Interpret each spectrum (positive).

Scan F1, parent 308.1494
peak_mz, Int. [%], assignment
83.0499, 3.10, 
138.0914, 6.68, C8H12NO+
139.0390, 4.44, C7H7O3+
150.0915, 32.64, C9H12NO+
153.0547, 6.00, C8H9O3+
188.1065, 3.12, 
202.1225, 8.56, C13H16NO+
220.0970, 3.53, 
230.1176, 20.20, C14H16NO2+ loss of C2H6O3
234.1121, 3.07, 
248.1277, 5.85, C14H18NO3+ loss of C2H4O2
258.1125, 100.00, C15H16NO3+ loss of CH6O2
262.1442, 6.46, C15H20NO3+ loss of CH2O2
276.0882, 3.86, 
276.1228, 34.52, C15H18NO4+ loss of CH4O
290.1391, 6.94, C16H20NO4+ loss of H2O
291.1228, 3.56, 
308.1488, 79.05, precursor
Call: Composition C16H22NO5+; not identified further. Confidence 1.00. RT 5.7 min.

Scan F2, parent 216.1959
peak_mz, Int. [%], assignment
93.0702, 1.65, C7H9+
95.0860, 0.67, 
97.0652, 0.98, C6H9O+
104.0711, 14.67, C4H10NO2+
121.0650, 4.93, 
123.0807, 1.88, 
139.0754, 6.03, 
149.0599, 4.17, 
153.0912, 0.57, 
156.1749, 19.53, C10H22N+ loss of C2H4O2
167.0704, 4.01, 
181.0862, 1.61, 
185.0451, 0.55, 
185.0809, 12.02, 
188.1065, 0.79, 
198.0919, 0.94, 
199.0963, 2.98, 
216.1958, 100.00, precursor
Call: Likely formula C12H25NO2 ([M+H]+, ion C12H26NO2+). Confidence 0.95. RT 5.2 min.

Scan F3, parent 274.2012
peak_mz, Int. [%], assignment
84.0450, 5.79, C4H6NO+
102.0554, 27.25, C4H8NO2+
116.0709, 51.27, C5H10NO2+
137.0234, 2.96, 
162.0762, 10.54, C6H12NO4+
169.0496, 8.81, 
183.0652, 1.99, 
214.1802, 81.49, C12H24NO2+ loss of C2H4O2
274.2016, 100.00, precursor
Call: Likely formula C14H27NO4 ([M+H]+, ion C14H28NO4+). Confidence 0.99. RT 5.2 min.
Structure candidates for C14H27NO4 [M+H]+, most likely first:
  3-[2-carboxyethyl(octyl)amino]propanoic acid, CCCCCCCCN(CCC(=O)O)CCC(=O)O 36%
  3-[2-carboxyethyl(2-ethylhexyl)amino]propanoic acid, CCCCC(CC)CN(CCC(=O)O)CCC(=O)O 18%
  other 46%

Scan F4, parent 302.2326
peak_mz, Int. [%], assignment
84.0450, 5.04, C4H6NO+
88.0763, 2.54, 
116.0709, 20.92, C5H10NO2+
130.0865, 80.62, C6H12NO2+
190.1076, 5.11, C8H16NO4+
228.1959, 100.00, C13H26NO2+ loss of C3H6O2
302.2329, 89.50, precursor
Call: Composition C16H32NO4+; not identified further. Confidence 1.00. RT 6.9 min.

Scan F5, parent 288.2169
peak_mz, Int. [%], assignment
84.0450, 6.51, C4H6NO+
89.0603, 7.17, 
102.0555, 13.57, C4H8NO2+
116.0710, 65.77, C5H10NO2+
130.0865, 32.96, C6H12NO2+
151.0391, 23.28, 
176.0919, 8.04, C7H14NO4+
183.0654, 39.33, 
193.0860, 5.74, 
211.0962, 3.96, 
214.1803, 65.58, C12H24NO2+ loss of C3H6O2
221.0809, 3.95, 
225.1124, 4.72, 
228.1960, 47.36, C13H26NO2+ loss of C2H4O2
239.0918, 5.15, 
253.1077, 5.31, 
271.1180, 4.01, 
288.2186, 100.00, precursor
Call: Composition C15H30NO4+; not identified further. Confidence 1.00. RT 6.0 min.

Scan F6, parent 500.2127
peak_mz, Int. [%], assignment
281.1176, 40.99, 
285.1129, 44.41, 
299.1282, 40.92, 
313.1075, 44.51, 
327.1230, 60.16, 
341.1390, 44.85, C20H21O5+
345.1337, 51.42, 
355.1181, 40.45, C20H19O6+
359.1495, 48.90, C20H23O6+
373.1289, 60.94, C20H21O7+
387.1441, 74.51, C21H23O7+
391.1382, 48.78, C20H23O8+
405.1551, 81.10, C21H25O8+ loss of C2H9NO3
423.1690, 48.78, 
433.1480, 87.35, 
447.1565, 40.38, 
451.1639, 64.16, 
465.1751, 100.00, C23H29O10+ loss of H2O + NH3
Call: Composition C23H34NO11+; not identified further. Confidence 0.99. RT 6.2 min.

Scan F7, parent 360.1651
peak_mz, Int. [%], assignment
177.0912, 26.04, C11H13O2+
191.1066, 28.14, C12H15O2+
205.0859, 33.56, 
219.1017, 42.29, C13H15O3+
233.0810, 27.08, C13H13O4+
237.1119, 32.76, C13H17O4+
247.0968, 51.94, C14H15O4+
251.0913, 26.64, C13H15O5+
261.1127, 25.99, C15H17O4+ loss of CH9NO4
265.1070, 73.68, C14H17O5+ loss of C2H9NO3
279.1230, 62.37, C15H19O5+ loss of CH7NO3
283.1179, 32.96, C14H19O6+ loss of C2H7NO2
293.1023, 52.40, C15H17O6+ loss of CH9NO2
297.1337, 54.06, C15H21O6+ loss of CH5NO2
307.1180, 45.01, C16H19O6+ loss of 2 H2O + NH3
311.1119, 53.28, C15H19O7+ loss of CH7NO
325.1284, 100.00, C16H21O7+ loss of H2O + NH3
343.1382, 39.10, C16H23O8+ loss of NH3
Call: Likely formula C16H22O8 ([M+NH4]+, ion C16H26NO8+). Confidence 0.98. RT 5.2 min.

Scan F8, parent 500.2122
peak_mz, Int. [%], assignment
216.1960, 100.00, C12H26NO2+
299.1282, 24.48, 
327.1231, 31.81, 
331.1183, 22.97, 
341.1390, 25.27, C20H21O5+
345.1337, 29.91, 
355.1176, 26.49, C20H19O6+
359.1492, 25.20, C20H23O6+
373.1283, 36.99, C20H21O7+
387.1461, 45.19, C21H23O7+
405.1606, 36.11, 
415.1394, 29.81, C22H23O8+ loss of CH11NO3
419.1771, 26.07, 
433.1526, 51.07, 
437.1894, 23.33, C18H31NO11+•
447.1628, 40.21, 
451.1687, 28.71, 
465.1761, 49.58, C23H29O10+ loss of H2O + NH3
Call: Composition C23H34NO11+; not identified further. Confidence 1.00. RT 5.8 min.

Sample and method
Source given for the study: environmental samples
MS platform: Q Exactive
Study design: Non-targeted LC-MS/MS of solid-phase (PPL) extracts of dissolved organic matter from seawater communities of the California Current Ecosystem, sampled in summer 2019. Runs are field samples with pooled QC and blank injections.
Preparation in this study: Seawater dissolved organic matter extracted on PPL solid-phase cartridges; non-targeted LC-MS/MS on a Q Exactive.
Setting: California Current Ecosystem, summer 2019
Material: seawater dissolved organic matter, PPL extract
Extract: PPL solid-phase extraction
Title: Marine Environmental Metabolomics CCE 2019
